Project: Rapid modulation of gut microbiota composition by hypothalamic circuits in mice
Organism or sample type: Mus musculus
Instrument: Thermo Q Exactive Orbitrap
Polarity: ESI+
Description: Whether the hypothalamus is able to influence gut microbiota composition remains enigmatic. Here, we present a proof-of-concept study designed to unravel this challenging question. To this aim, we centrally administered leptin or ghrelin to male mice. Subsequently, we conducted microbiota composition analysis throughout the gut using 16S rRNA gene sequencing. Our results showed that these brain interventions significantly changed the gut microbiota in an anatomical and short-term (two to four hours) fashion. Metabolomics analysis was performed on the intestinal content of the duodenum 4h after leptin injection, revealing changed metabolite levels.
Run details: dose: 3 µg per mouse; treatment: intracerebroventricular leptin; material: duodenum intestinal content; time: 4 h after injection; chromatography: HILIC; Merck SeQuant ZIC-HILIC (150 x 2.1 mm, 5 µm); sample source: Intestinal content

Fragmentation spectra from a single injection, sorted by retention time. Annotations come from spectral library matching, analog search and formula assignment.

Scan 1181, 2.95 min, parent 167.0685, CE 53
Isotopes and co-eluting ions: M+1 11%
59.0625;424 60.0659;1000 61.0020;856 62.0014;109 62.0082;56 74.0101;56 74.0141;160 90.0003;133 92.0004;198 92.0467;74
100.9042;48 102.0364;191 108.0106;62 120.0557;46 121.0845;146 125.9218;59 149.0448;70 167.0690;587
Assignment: Not annotated.

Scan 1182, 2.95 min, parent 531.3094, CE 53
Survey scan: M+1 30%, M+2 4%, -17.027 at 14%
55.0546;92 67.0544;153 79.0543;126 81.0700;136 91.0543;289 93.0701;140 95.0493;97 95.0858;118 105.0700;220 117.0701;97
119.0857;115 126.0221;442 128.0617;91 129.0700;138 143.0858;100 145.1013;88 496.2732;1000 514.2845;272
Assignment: Best ion formula, uncertain: C26H47N2O7S+. Another ion of the same compound would help confirm this.

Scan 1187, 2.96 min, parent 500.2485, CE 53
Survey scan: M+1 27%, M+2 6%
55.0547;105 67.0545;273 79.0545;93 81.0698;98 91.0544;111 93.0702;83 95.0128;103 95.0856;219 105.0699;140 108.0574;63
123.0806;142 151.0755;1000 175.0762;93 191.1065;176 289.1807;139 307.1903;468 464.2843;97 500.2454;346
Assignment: Peaks explained: 307.1903 C18H27O4+, 191.1065 C12H15O2+, 151.0755 C9H11O2+, 123.0806 C8H11O+, 95.0856 C7H11+, 67.0545 C5H7+. C24H38NO10+; most likely C24H34O10 as [M+NH4]+. No structure assigned.

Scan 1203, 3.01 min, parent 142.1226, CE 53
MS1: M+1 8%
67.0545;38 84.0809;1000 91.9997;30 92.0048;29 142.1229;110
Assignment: The ion is C8H16NO+.
Structure candidates for C8H15NO [M+H]+, most likely first: Hygrine, CC(=O)CC1CCCN1C (0.09); Pelletierine, CC(=O)CC1CCCCN1 (0.08); other (0.83)

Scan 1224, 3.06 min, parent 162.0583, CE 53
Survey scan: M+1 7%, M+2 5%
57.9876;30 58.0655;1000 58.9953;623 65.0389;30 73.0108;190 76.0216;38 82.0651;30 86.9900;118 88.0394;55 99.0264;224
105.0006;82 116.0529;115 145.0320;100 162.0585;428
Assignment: Assigned ions: 99.0264 C5H7S+, 58.9953 C2H3S+, 58.0655 C3H8N+. C6H12NO2S+; most likely C6H11NO2S as [M+H]+. No structure assigned.
Structure candidates for C6H11NO2S [M+H]+, most likely first: CC1(C)NC(C(=O)O)CS1 (0.29); 2-ethyl-1,3-thiazolidine-4-carboxylic acid, CCC1NC(C(=O)O)CS1 (0.24); 6-methylthiomorpholine-3-carboxylic acid, CC1CNC(C(=O)O)CS1 (0.04); other (0.43)

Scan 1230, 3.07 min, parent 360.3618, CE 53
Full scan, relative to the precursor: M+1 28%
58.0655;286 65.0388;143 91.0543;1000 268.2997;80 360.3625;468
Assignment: Fragments: 91.0543 C7H7+, 65.0388 C5H5+, 58.0655 C3H8N+. [M]+ of C25H46N: Cetalkonium, CCCCCCCCCCCCCCCC[N+](C)(C)Cc1ccccc1, or an isomer much like it. Class: Benzene and substituted derivatives.
Structure candidates for C25H46N [M]+, most likely first: Cetalkonium, CCCCCCCCCCCCCCCC[N+](C)(C)Cc1ccccc1 (0.96); other (0.04)

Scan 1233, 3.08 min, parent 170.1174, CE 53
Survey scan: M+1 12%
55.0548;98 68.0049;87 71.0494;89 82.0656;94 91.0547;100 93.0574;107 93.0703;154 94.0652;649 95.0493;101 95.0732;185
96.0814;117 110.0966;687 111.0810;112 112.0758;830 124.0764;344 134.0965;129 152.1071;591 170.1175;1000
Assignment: Fragments: 152.1071 C9H14NO+, 124.0764 C7H10NO+, 112.0758 C6H10NO+, 110.0966 C7H12N+, 94.0652 C6H8N+, 93.0703 C7H9+. The ion is C9H16NO2+.

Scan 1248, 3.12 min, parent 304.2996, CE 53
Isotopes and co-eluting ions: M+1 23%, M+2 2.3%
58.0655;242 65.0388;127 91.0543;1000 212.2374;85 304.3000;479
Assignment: Fragments: 212.2374 C14H30N+, 91.0543 C7H7+, 65.0388 C5H5+, 58.0655 C3H8N+. [M]+ of C21H38N: Benzododecinium, CCCCCCCCCCCC[N+](C)(C)Cc1ccccc1, or an isomer much like it.
Structure candidates for C21H38N [M]+, most likely first: Benzododecinium, CCCCCCCCCCCC[N+](C)(C)Cc1ccccc1 (0.97); other (0.03)

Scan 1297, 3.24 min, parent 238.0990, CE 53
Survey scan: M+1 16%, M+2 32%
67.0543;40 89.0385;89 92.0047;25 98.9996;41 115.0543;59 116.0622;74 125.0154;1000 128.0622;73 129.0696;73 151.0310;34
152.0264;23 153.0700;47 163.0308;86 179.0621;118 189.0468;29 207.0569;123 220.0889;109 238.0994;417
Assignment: Neutral losses: H2O (water) to 220.0889, CH5N (methylamine) to 207.0569. Diagnostic: 125.0154 chlorobenzyl. C13H16ClNO, seen as [M+H]+. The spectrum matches Ketamine, CNC1(c2ccccc2Cl)CCCCC1=O (MSI level 2).

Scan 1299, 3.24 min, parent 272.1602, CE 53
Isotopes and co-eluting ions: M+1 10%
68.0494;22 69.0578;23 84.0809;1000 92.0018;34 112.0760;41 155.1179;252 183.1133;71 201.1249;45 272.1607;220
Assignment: Fragments: 183.1133 C9H15N2O2+, 155.1179 C8H15N2O+, 112.0760 C6H10NO+, 84.0809 C5H10N+. Level 4: C12H21N3O4 | [M+H]+.

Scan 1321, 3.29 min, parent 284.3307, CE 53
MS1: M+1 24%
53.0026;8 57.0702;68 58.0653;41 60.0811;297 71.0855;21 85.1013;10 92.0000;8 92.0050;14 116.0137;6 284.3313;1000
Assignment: Fragment formulas: 60.0811 C3H10N+, 57.0702 C4H9+. C19H42N+; most likely C19H42N as [M]+. No structure assigned.
Structure candidates for C19H42N [M]+, most likely first: cetrimonium, CCCCCCCCCCCCCCCC[N+](C)(C)C (0.18); other (0.82)

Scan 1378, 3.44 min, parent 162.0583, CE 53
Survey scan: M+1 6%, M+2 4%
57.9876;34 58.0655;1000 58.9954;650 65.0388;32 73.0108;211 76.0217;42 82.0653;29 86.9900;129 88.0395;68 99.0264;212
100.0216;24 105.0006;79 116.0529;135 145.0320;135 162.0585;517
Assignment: Main product ions: 99.0264 C5H7S+, 73.0108 C3H5S+, 58.9954 C2H3S+, 58.0655 C3H8N+. C6H12NO2S+; most likely C6H11NO2S as [M+H]+. No structure assigned. Class: Carboxylic acids and derivatives.
Structure candidates for C6H11NO2S [M+H]+, most likely first: CC1(C)NC(C(=O)O)CS1 (0.29); 2-ethyl-1,3-thiazolidine-4-carboxylic acid, CCC1NC(C(=O)O)CS1 (0.24); 6-methylthiomorpholine-3-carboxylic acid, CC1CNC(C(=O)O)CS1 (0.04); other (0.43)

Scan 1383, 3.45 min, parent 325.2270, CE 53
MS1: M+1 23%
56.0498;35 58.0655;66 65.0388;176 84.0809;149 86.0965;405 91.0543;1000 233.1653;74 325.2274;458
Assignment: Fragment formulas: 91.0543 C7H7+, 86.0965 C5H12N+, 65.0388 C5H5+. [M]+ of Denatonium (C21H29N2O); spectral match. Cc1cccc(C)c1NC(=O)C[N+](CC)(CC)Cc1ccccc1

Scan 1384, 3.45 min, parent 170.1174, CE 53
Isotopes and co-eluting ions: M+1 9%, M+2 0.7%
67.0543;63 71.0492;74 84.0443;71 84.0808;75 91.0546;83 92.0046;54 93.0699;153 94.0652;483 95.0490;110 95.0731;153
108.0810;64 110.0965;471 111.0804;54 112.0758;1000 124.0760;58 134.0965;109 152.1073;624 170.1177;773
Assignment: Main product ions: 152.1073 C9H14NO+, 112.0758 C6H10NO+, 110.0965 C7H12N+, 94.0652 C6H8N+. C9H16NO2+; most likely C9H15NO2 as [M+H]+. No structure assigned.

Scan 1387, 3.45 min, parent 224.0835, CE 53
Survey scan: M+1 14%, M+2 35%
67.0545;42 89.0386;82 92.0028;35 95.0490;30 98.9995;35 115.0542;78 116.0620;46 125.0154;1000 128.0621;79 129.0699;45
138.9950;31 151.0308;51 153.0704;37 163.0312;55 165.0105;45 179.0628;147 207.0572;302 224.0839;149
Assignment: Neutral losses: H3N (ammonia) to 207.0572. Characteristic ions: 125.0154 chlorobenzyl. Level 3: C12H14ClNO | [M+H]+ | Norketamine or isomer | NC1(c2ccccc2Cl)CCCCC1=O

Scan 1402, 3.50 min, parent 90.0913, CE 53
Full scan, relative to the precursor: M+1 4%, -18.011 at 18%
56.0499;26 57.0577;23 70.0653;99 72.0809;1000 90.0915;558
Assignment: The ion is C4H12NO+. Possibly formed in the source.

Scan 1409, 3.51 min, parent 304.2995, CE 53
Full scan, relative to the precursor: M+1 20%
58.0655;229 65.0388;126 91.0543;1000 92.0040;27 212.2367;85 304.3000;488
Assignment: Peaks explained: 91.0543 C7H7+, 58.0655 C3H8N+. [M]+ of C21H38N: Benzododecinium, CCCCCCCCCCCC[N+](C)(C)Cc1ccccc1, or an isomer much like it.
Structure candidates for C21H38N [M]+, most likely first: Benzododecinium, CCCCCCCCCCCC[N+](C)(C)Cc1ccccc1 (0.96); other (0.04)

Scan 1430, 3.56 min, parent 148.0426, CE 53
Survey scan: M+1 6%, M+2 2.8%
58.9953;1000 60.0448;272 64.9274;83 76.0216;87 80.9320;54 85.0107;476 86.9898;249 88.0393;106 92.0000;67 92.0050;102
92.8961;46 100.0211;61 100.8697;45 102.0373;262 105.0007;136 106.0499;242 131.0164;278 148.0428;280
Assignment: The ion is C5H10NO2S+. Class: Carboxylic acids and derivatives.

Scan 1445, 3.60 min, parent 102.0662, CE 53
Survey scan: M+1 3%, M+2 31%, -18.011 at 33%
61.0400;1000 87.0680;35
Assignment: The ion is C3H8N3O+.

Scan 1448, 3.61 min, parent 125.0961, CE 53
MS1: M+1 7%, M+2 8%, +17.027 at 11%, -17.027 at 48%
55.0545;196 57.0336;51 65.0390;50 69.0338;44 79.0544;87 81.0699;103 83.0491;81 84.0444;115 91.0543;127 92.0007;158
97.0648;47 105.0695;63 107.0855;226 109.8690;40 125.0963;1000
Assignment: Fragments: 107.0855 C8H11+, 91.0543 C7H7+, 83.0491 C5H7O+, 81.0699 C6H9+, 79.0544 C6H7+, 55.0545 C4H7+. C8H13O+; most likely C8H12O as [M+H]+. No structure assigned.
Structure candidates for C8H12O [M+H]+, most likely first: 6-Methyl-3,5-heptadien-2-one, CC(=O)C=CC=C(C)C (0.06); 3,6-dimethylcyclohex-2-en-1-one, CC1=CC(=O)C(C)CC1 (0.05); 2,4-Octadienal, CCCC=CC=CC=O (0.05); 2-methylhepta-2,5-dien-4-one, CC=CC(=O)C=C(C)C (0.04); 4-methylhepta-3,5-dien-2-one, CC=CC(C)=CC(C)=O (0.04); other (0.76)

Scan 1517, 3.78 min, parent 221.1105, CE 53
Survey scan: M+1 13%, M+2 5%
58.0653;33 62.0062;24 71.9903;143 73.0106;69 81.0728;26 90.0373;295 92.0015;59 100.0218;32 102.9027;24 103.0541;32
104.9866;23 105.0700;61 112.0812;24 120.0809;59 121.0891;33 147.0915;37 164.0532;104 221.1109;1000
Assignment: Fragments: 90.0373 C3H8NS+, 71.9903 C2H2NS+. C12H16N2S, seen as [M+H]+; assigned to Xylazine, Cc1cccc(C)c1NC1=NCCCS1.
Structure candidates for C12H16N2S [M+H]+, most likely first: Xylazine, Cc1cccc(C)c1NC1=NCCCS1 (0.97); other (0.03)

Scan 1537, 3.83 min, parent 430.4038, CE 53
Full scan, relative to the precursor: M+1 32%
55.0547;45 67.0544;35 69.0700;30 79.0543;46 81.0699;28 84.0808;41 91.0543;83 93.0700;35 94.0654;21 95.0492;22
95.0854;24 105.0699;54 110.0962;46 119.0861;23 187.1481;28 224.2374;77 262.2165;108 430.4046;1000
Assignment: Best formula C29H51NO as [M+H]+; not identified further.

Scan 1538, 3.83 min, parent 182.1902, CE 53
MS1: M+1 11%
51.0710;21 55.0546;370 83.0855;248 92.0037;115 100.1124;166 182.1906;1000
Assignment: Fragments: 100.1124 C6H14N+, 83.0855 C6H11+, 55.0546 C4H7+. The ion is C12H24N+.

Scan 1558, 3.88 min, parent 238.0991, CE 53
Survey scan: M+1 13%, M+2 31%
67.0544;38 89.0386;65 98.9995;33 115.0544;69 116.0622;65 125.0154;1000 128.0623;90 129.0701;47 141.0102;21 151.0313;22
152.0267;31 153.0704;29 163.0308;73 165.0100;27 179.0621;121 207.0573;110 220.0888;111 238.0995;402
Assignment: Neutral losses: H2O (water) to 220.0888, CH5N (methylamine) to 207.0573. Diagnostic: 125.0154 chlorobenzyl. [M+H]+, C13H16ClNO, CNC1(c2ccccc2Cl)CCCCC1=O, Ketamine [level 2]

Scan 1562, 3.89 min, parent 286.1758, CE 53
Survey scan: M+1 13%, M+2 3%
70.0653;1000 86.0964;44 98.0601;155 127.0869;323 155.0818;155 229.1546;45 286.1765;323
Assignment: Peaks explained: 229.1546 C11H21N2O3+, 155.0818 C7H11N2O2+, 127.0869 C6H11N2O+, 98.0601 C5H8NO+, 86.0964 C5H12N+, 70.0653 C4H8N+. C13H24N3O4+; most likely C13H23N3O4 as [M+H]+. No structure assigned.
Structure candidates for C13H23N3O4 [M+H]+, most likely first: Gly-Pro-Ile, CCC(C)C(NC(=O)C1CCCN1C(=O)CN)C(=O)O (0.08); Gly-Pro-Leu, CC(C)CC(NC(=O)C1CCCN1C(=O)CN)C(=O)O (0.08); other (0.84)

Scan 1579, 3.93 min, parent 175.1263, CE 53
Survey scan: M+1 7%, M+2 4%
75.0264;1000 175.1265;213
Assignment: C8H19N2S+; most likely C8H18N2S as [M+H]+. No structure assigned.

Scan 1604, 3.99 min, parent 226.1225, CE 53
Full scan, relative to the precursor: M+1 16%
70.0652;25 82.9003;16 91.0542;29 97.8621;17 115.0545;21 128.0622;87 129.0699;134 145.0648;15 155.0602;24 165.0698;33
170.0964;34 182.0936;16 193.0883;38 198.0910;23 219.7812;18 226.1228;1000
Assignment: Assigned ions: 198.0910 C13H12NO+, 170.0964 C12H12N+, 165.0698 C13H9+, 129.0699 C10H9+, 91.0542 C7H7+, 70.0652 C4H8N+. C15H16NO+; most likely C15H15NO as [M+H]+. No structure assigned.

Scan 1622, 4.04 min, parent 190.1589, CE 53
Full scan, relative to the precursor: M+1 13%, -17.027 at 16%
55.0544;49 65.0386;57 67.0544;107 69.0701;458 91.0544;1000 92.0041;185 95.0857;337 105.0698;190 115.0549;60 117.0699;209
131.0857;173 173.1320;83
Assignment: Fragments: 117.0699 C9H9+, 95.0857 C7H11+, 91.0544 C7H7+, 69.0701 C5H9+. The ion is C13H20N+.

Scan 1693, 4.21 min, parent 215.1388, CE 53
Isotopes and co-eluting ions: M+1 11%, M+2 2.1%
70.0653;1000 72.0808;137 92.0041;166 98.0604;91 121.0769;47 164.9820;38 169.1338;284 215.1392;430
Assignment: Fragments: 169.1338 C9H17N2O+, 72.0808 C4H10N+, 70.0653 C4H8N+. C10H19N2O3+; most likely C10H18N2O3 as [M+H]+. No structure assigned.
Structure candidates for C10H18N2O3 [M+H]+, most likely first: H-Pro-Val-OH, CC(C)C(NC(=O)C1CCCN1)C(=O)O (0.18); other (0.82)
